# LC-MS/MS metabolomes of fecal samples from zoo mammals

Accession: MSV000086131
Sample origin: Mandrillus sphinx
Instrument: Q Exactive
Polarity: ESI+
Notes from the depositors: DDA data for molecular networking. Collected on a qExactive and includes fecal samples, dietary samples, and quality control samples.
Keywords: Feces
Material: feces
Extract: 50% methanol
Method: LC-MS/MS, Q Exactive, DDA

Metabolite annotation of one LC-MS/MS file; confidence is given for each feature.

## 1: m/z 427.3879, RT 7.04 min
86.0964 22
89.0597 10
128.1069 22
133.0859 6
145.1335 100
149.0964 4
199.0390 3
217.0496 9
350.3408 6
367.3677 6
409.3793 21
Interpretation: C25H51N2O3+; most likely C25H50N2O3 as [M+H]+. No structure assigned. (p = 0.96).
Ranked candidates for C25H50N2O3 [M+H]+: CCCCCCC(O)CCCCCCCCCCC(=O)NCCCCCNC(C)=O (in silico): 0.13; something else: 0.87
Peaks: 86.0964: C5H12N+; 128.1069: C7H14NO+; 145.1335: C7H17N2O+; 350.3408: C23H44NO+ loss of C2H7NO2; 367.3677: C23H47N2O+ loss of C2H4O2; 409.3793: C25H49N2O2+ loss of H2O

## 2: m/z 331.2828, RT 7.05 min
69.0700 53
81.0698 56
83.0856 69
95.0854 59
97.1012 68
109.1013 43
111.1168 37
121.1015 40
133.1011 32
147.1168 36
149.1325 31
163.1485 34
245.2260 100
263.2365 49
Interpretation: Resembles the [M+H]+ spectrum of Neodihydroprotolichesterinic acid (CC1C(=O)OC(CCCCCCCCCC(C)(C)C)C1C(=O)O, m/z 327.2530); the precursor differs by +H4. Likely C19H38O4, observed as [M+H]+. The scaffold is a hypothesis.
Peaks: 69.0700: C5H9+; 81.0698: C6H9+; 83.0856: C6H11+; 95.0854: C7H11+; 97.1012: C7H13+; 109.1013: C8H13+; 111.1168: C8H15+; 121.1015: C9H13+; 133.1011: C10H13+; 147.1168: C11H15+; 163.1485: C12H19+; 245.2260: C18H29+ loss of CH10O4; 263.2365: C18H31O+ loss of CH8O3

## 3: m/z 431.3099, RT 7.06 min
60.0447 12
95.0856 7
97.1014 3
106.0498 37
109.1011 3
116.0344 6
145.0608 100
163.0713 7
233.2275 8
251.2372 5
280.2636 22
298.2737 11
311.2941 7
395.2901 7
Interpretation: C22H43N2O6+; most likely C22H42N2O6 as [M+H]+. No structure assigned. Class: Carboxylic acids and derivatives. (p = 0.98).
Ranked candidates for C22H42N2O6 [M+H]+: N-3-hydroxy-13-methyl-hexadecanoyl glycyl-serine, CC(C)CCCCCCCCCCCC(O)CC(=O)NCC(=O)NC(CO)C(=O)O: 0.30; CCCC(C)CCCCCCCCCC(O)CC(=O)NCC(=O)NC(CO)C(=O)O: 0.07; CCCCCCCCCCCCCCC(O)CC(=O)NCC(=O)NC(CO)C(=O)O (in silico): 0.05; something else: 0.58
Peaks: 60.0447: C2H6NO+; 95.0856: C7H11+; 106.0498: C3H8NO3+; 116.0344: C4H6NO3+; 145.0608: C5H9N2O3+; 163.0713: C5H11N2O4+; 251.2372: C17H31O+; 280.2636: C18H34NO+; 298.2737: C18H36NO2+; 311.2941: C20H39O2+; 395.2901: C22H39N2O4+ loss of 2 H2O

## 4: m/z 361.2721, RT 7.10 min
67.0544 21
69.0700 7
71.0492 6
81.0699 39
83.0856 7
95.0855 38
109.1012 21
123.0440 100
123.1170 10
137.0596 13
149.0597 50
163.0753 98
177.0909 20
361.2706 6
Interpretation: The ion is C23H37O3+. (p = 0.99).
Peaks: 67.0544: C5H7+; 69.0700: C5H9+; 71.0492: C4H7O+; 81.0699: C6H9+; 83.0856: C6H11+; 95.0855: C7H11+; 109.1012: C8H13+; 123.0440: C7H7O2+; 123.1170: C9H15+; 137.0596: C8H9O2+; 149.0597: C9H9O2+; 163.0753: C10H11O2+; 177.0909: C11H13O2+; 361.2706: C23H37O3+ precursor

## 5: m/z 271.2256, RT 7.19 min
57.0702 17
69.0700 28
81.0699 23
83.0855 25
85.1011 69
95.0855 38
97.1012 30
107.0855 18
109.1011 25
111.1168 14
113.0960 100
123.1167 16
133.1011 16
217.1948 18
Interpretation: C16H31O3+; most likely C16H30O3 as [M+H]+. No structure assigned. (p = 0.88).
Peaks: 57.0702: C4H9+; 69.0700: C5H9+; 81.0699: C6H9+; 83.0855: C6H11+; 85.1011: C6H13+; 95.0855: C7H11+; 97.1012: C7H13+; 107.0855: C8H11+; 109.1011: C8H13+; 111.1168: C8H15+; 113.0960: C7H13O+; 123.1167: C9H15+; 133.1011: C10H13+; 217.1948: C16H25+ loss of 3 H2O

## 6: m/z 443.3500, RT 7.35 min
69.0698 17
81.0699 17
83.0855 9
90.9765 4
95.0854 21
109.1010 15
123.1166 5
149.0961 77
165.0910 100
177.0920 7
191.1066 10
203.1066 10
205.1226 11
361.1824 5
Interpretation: The ion is C29H47O3+. (p = 0.99).
Peaks: 69.0698: C5H9+; 81.0699: C6H9+; 83.0855: C6H11+; 95.0854: C7H11+; 109.1010: C8H13+; 123.1166: C9H15+; 149.0961: C10H13O+; 165.0910: C10H13O2+; 191.1066: C12H15O2+; 203.1066: C13H15O2+; 205.1226: C13H17O2+

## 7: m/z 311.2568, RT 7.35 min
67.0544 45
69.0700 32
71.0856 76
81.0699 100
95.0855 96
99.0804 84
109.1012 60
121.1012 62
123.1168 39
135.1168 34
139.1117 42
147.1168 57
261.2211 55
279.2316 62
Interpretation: The ion is C19H35O3+. Class: Fatty Acyls. (p = 1.00).
Peaks: 67.0544: C5H7+; 69.0700: C5H9+; 71.0856: C5H11+; 81.0699: C6H9+; 95.0855: C7H11+; 99.0804: C6H11O+; 109.1012: C8H13+; 121.1012: C9H13+; 123.1168: C9H15+; 135.1168: C10H15+; 139.1117: C9H15O+; 147.1168: C11H15+; 261.2211: C18H29O+ loss of CH6O2; 279.2316: C18H31O2+ loss of CH4O

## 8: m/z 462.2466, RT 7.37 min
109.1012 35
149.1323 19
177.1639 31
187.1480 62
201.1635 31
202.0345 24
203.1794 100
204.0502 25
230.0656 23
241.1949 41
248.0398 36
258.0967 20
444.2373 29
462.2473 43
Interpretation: Formula C25H35NO7 ([M+H]+), rings plus double bonds: 9. No structure assigned.
Peaks: 109.1012: C8H13+; 149.1323: C11H17+; 177.1639: C13H21+; 187.1480: C14H19+; 201.1635: C15H21+; 202.0345: C7H8NO6+; 203.1794: C15H23+; 204.0502: C7H10NO6+; 230.0656: C9H12NO6+; 241.1949: C18H25+; 258.0967: C11H16NO6+; 444.2373: C25H34NO6+ loss of H2O; 462.2473: C25H36NO7+ precursor

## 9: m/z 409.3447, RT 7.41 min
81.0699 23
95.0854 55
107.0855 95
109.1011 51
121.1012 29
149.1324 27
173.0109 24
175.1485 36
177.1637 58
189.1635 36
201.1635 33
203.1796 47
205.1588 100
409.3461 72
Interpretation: The ion is C29H45O+. (p = 0.99).
Peaks: 81.0699: C6H9+; 95.0854: C7H11+; 107.0855: C8H11+; 109.1011: C8H13+; 121.1012: C9H13+; 149.1324: C11H17+; 175.1485: C13H19+; 177.1637: C13H21+; 189.1635: C14H21+; 201.1635: C15H21+; 203.1796: C15H23+; 205.1588: C14H21O+; 409.3461: C29H45O+ precursor

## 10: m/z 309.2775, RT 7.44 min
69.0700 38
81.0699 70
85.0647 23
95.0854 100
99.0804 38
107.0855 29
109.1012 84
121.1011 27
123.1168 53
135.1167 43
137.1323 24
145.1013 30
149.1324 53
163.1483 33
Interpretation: The ion is C20H37O2+. Class: Fatty Acyls. (p = 1.00).
Peaks: 69.0700: C5H9+; 81.0699: C6H9+; 85.0647: C5H9O+; 95.0854: C7H11+; 99.0804: C6H11O+; 107.0855: C8H11+; 109.1012: C8H13+; 121.1011: C9H13+; 123.1168: C9H15+; 135.1167: C10H15+; 137.1323: C10H17+; 145.1013: C11H13+; 149.1324: C11H17+; 163.1483: C12H19+

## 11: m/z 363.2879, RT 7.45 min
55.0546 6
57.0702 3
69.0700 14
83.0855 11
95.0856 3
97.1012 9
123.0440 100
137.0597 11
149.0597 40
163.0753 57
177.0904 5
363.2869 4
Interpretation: The ion is C23H39O3+. (p = 0.99).
Peaks: 55.0546: C4H7+; 69.0700: C5H9+; 83.0855: C6H11+; 97.1012: C7H13+; 123.0440: C7H7O2+; 137.0597: C8H9O2+; 149.0597: C9H9O2+; 163.0753: C10H11O2+; 177.0904: C11H13O2+; 363.2869: C23H39O3+ precursor

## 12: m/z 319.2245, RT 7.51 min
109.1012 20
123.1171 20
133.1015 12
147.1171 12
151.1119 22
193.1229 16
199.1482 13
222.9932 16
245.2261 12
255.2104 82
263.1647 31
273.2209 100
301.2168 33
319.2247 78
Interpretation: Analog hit: 7-hydroxy-1,4a-dimethyl-9-oxo-7-propan-2-yl-2,3,4,4b,5,6,10,10a-octahydrophenanthrene-1-carboxylic acid | CC(C)C1(O)C=C2C(=O)CC3C(C)(C(=O)O)CCCC3(C)C2CC1 | [M+H-H2O]+ | delta +2.0157 | +H2. That gives C20H31O3+. The scaffold is a hypothesis.
Peaks: 109.1012: C8H13+; 123.1171: C9H15+; 133.1015: C10H13+; 147.1171: C11H15+; 151.1119: C10H15O+; 199.1482: C15H19+; 245.2261: C18H29+ loss of C2H2O3; 255.2104: C19H27+ loss of CH2O2 + H2O; 263.1647: C16H23O3+ loss of C4H8; 273.2209: C19H29O+ loss of CH2O2; 301.2168: C20H29O2+ loss of H2O; 319.2247: C20H31O3+ precursor

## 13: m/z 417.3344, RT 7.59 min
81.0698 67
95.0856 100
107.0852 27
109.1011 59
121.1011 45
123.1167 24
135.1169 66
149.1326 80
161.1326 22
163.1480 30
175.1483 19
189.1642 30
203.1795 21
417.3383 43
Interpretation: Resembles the [M+H-H2O]+ spectrum of Lithocholic acid (CC(CCC(=O)O)C1CCC2C3CCC4CC(O)CCC4(C)C3CCC12C, m/z 359.2945); the precursor differs by +C3H6O. Ion formula C27H45O3+. The formula is firmer than the structure.
Peaks: 81.0698: C6H9+; 95.0856: C7H11+; 107.0852: C8H11+; 109.1011: C8H13+; 121.1011: C9H13+; 123.1167: C9H15+; 135.1169: C10H15+; 149.1326: C11H17+; 161.1326: C12H17+; 163.1480: C12H19+; 175.1483: C13H19+; 189.1642: C14H21+; 203.1795: C15H23+; 417.3383: C27H45O3+ precursor

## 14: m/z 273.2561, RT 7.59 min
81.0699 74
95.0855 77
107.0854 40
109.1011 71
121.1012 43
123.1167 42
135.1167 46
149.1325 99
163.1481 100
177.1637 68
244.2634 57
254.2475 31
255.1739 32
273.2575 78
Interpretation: The ion is C20H33+. (p = 1.00).
Peaks: 81.0699: C6H9+; 95.0855: C7H11+; 107.0854: C8H11+; 109.1011: C8H13+; 121.1012: C9H13+; 123.1167: C9H15+; 135.1167: C10H15+; 149.1325: C11H17+; 163.1481: C12H19+; 177.1637: C13H21+ loss of C7H12; 273.2575: C20H33+ precursor

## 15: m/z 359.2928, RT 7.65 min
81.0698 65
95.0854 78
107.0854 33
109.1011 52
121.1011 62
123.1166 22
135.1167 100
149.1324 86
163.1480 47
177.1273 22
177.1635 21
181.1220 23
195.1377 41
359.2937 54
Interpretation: The ion is C24H39O2+. Class: Steroids and steroid derivatives. (p = 1.00).
Peaks: 81.0698: C6H9+; 95.0854: C7H11+; 107.0854: C8H11+; 109.1011: C8H13+; 121.1011: C9H13+; 123.1166: C9H15+; 135.1167: C10H15+; 149.1324: C11H17+; 163.1480: C12H19+; 177.1273: C12H17O+; 177.1635: C13H21+; 181.1220: C11H17O2+; 195.1377: C12H19O2+; 359.2937: C24H39O2+ precursor

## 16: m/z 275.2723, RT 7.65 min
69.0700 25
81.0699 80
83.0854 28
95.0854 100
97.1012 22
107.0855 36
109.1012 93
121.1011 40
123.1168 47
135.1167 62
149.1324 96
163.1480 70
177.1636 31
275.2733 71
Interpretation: The ion is C20H35+. (p = 1.00).
Peaks: 69.0700: C5H9+; 81.0699: C6H9+; 83.0854: C6H11+; 95.0854: C7H11+; 97.1012: C7H13+; 107.0855: C8H11+; 109.1012: C8H13+; 121.1011: C9H13+; 123.1168: C9H15+; 135.1167: C10H15+; 149.1324: C11H17+; 163.1480: C12H19+; 177.1636: C13H21+ loss of C7H14; 275.2733: C20H35+ precursor

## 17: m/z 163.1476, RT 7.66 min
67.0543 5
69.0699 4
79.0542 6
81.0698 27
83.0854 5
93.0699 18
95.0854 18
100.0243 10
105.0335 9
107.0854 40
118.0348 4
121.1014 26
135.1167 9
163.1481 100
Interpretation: The ion is C12H19+. (p = 0.99).
Peaks: 67.0543: C5H7+ loss of C7H12; 69.0699: C5H9+ loss of C7H10; 79.0542: C6H7+ loss of C6H12; 81.0698: C6H9+ loss of C6H10; 83.0854: C6H11+ loss of C6H8; 93.0699: C7H9+ loss of C5H10; 95.0854: C7H11+ loss of C5H8; 107.0854: C8H11+ loss of C4H8; 121.1014: C9H13+ loss of C3H6; 135.1167: C10H15+ loss of C2H4; 163.1481: C12H19+ precursor

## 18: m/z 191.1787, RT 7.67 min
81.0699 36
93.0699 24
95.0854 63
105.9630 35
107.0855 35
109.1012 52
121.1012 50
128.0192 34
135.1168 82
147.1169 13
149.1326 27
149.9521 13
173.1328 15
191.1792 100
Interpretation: The ion is C14H23+. (p = 1.00).
Peaks: 81.0699: C6H9+; 93.0699: C7H9+ loss of C7H14; 95.0854: C7H11+ loss of C7H12; 107.0855: C8H11+ loss of C6H12; 109.1012: C8H13+ loss of C6H10; 121.1012: C9H13+ loss of C5H10; 135.1168: C10H15+ loss of C4H8; 147.1169: C11H15+ loss of C3H8; 149.1326: C11H17+ loss of C3H6; 191.1792: C14H23+ precursor

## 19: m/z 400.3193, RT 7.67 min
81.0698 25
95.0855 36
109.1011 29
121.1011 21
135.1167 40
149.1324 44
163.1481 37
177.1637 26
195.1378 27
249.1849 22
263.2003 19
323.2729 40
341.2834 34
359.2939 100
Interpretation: The ion is C26H42NO2+. Class: Steroids and steroid derivatives. (p = 0.97).
Peaks: 81.0698: C6H9+; 95.0855: C7H11+; 109.1011: C8H13+; 121.1011: C9H13+; 135.1167: C10H15+; 149.1324: C11H17+; 163.1481: C12H19+; 177.1637: C13H21+; 195.1378: C12H19O2+; 249.1849: C16H25O2+; 263.2003: C17H27O2+; 323.2729: C24H35+ loss of C2H7NO2; 341.2834: C24H37O+ loss of C2H5NO; 359.2939: C24H39O2+ loss of C2H3N

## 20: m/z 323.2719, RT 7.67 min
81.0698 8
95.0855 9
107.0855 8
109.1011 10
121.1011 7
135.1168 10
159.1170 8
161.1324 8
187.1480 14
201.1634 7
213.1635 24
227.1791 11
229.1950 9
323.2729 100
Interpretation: Ion formula probably C24H35+. (p = 0.88).
Peaks: 81.0698: C6H9+; 95.0855: C7H11+; 107.0855: C8H11+; 109.1011: C8H13+; 121.1011: C9H13+; 135.1168: C10H15+; 159.1170: C12H15+; 161.1324: C12H17+; 187.1480: C14H19+; 201.1634: C15H21+; 213.1635: C16H21+; 227.1791: C17H23+ loss of C7H12; 229.1950: C17H25+ loss of C7H10; 323.2729: C24H35+ precursor

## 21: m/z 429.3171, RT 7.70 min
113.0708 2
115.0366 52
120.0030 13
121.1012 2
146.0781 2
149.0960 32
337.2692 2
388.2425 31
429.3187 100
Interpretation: C22H46NaO6+; most likely C22H46O6 as [M+Na]+. No structure assigned. (p = 0.90).
Peaks: 115.0366: C3H8NaO3+; 121.1012: C9H13+; 149.0960: C10H13O+; 429.3187: C22H46NaO6+ precursor

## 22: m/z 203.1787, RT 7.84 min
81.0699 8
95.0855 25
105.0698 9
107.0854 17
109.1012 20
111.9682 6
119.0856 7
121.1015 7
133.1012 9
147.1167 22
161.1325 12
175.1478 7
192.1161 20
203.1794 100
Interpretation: The ion is C15H23+. (p = 1.00).
Peaks: 81.0699: C6H9+; 95.0855: C7H11+; 105.0698: C8H9+ loss of C7H14; 107.0854: C8H11+ loss of C7H12; 109.1012: C8H13+ loss of C7H10; 119.0856: C9H11+ loss of C6H12; 121.1015: C9H13+ loss of C6H10; 133.1012: C10H13+ loss of C5H10; 147.1167: C11H15+ loss of C4H8; 161.1325: C12H17+ loss of C3H6; 175.1478: C13H19+ loss of C2H4; 203.1794: C15H23+ precursor

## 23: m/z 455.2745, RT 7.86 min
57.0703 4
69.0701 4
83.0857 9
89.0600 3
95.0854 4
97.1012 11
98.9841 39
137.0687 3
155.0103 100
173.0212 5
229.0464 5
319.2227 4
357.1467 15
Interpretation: C21H44O8P+; most likely C21H43O8P as [M+H]+. No structure assigned. Class: Glycerophospholipids. (p = 0.96).
Peaks: 69.0701: C5H9+; 83.0857: C6H11+; 95.0854: C7H11+; 97.1012: C7H13+; 98.9841: H4O4P+; 155.0103: C3H8O5P+; 173.0212: C3H10O6P+; 229.0464: C6H14O7P+

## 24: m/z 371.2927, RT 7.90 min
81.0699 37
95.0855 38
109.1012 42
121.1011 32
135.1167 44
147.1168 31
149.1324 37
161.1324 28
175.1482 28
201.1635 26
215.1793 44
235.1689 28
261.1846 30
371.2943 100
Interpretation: The ion is C25H39O2+. Class: Steroids and steroid derivatives. (p = 1.00).
Peaks: 81.0699: C6H9+; 95.0855: C7H11+; 109.1012: C8H13+; 121.1011: C9H13+; 135.1167: C10H15+; 147.1168: C11H15+; 149.1324: C11H17+; 161.1324: C12H17+; 175.1482: C13H19+; 201.1635: C15H21+; 215.1793: C16H23+; 235.1689: C15H23O2+; 261.1846: C17H25O2+; 371.2943: C25H39O2+ precursor

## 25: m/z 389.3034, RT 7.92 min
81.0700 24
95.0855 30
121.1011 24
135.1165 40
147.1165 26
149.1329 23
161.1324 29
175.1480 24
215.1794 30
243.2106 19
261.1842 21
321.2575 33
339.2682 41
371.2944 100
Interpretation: The ion is C25H41O3+. Class: Steroids and steroid derivatives. (p = 1.00).
Ranked candidates for C25H42O4 [M+H-H2O]+: Methyl Deoxycholate, COC(=O)CCC(C)C1CCC2C3CCC4CC(O)CCC4(C)C3CC(O)C12C: 0.23; COC1CCC2(C)C(CCC3C2CC(O)C2(C)C(C(C)CCC(=O)O)CCC32)C1: 0.03; something else: 0.74
Peaks: 81.0700: C6H9+; 95.0855: C7H11+; 121.1011: C9H13+; 135.1165: C10H15+; 147.1165: C11H15+; 149.1329: C11H17+; 161.1324: C12H17+; 175.1480: C13H19+; 215.1794: C16H23+; 243.2106: C18H27+; 261.1842: C17H25O2+; 321.2575: C24H33+ loss of CH8O3; 339.2682: C24H35O+ loss of CH6O2; 371.2944: C25H39O2+ loss of H2O

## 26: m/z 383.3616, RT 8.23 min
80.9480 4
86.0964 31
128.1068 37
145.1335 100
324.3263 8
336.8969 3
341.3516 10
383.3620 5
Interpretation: C23H47N2O2+; most likely C23H46N2O2 as [M+H]+. No structure assigned. (p = 0.99).
Ranked candidates for C23H46N2O2 [M+H]+: CCCCCCCCCCCCCCCC(=O)NCCCCCNC(C)=O (in silico): 0.19; something else: 0.81
Peaks: 86.0964: C5H12N+; 128.1068: C7H14NO+; 145.1335: C7H17N2O+; 324.3263: C21H42NO+ loss of C2H5NO; 341.3516: C21H45N2O+ loss of C2H2O; 383.3620: C23H47N2O2+ precursor

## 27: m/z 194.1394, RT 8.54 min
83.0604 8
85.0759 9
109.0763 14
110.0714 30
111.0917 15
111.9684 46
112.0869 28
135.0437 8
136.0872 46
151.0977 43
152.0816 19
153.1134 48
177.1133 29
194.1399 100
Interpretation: The ion is C9H16N5+. (p = 1.00).
Peaks: 83.0604: C4H7N2+; 85.0759: C4H9N2+; 109.0763: C6H9N2+ loss of C3H7N3; 110.0714: C5H8N3+ loss of C4H8N2; 111.0917: C6H11N2+ loss of C3H5N3; 112.0869: C5H10N3+ loss of C4H6N2; 136.0872: C7H10N3+ loss of C2H6N2; 151.0977: C7H11N4+ loss of C2H5N; 153.1134: C7H13N4+ loss of C2H3N; 194.1399: C9H16N5+ precursor
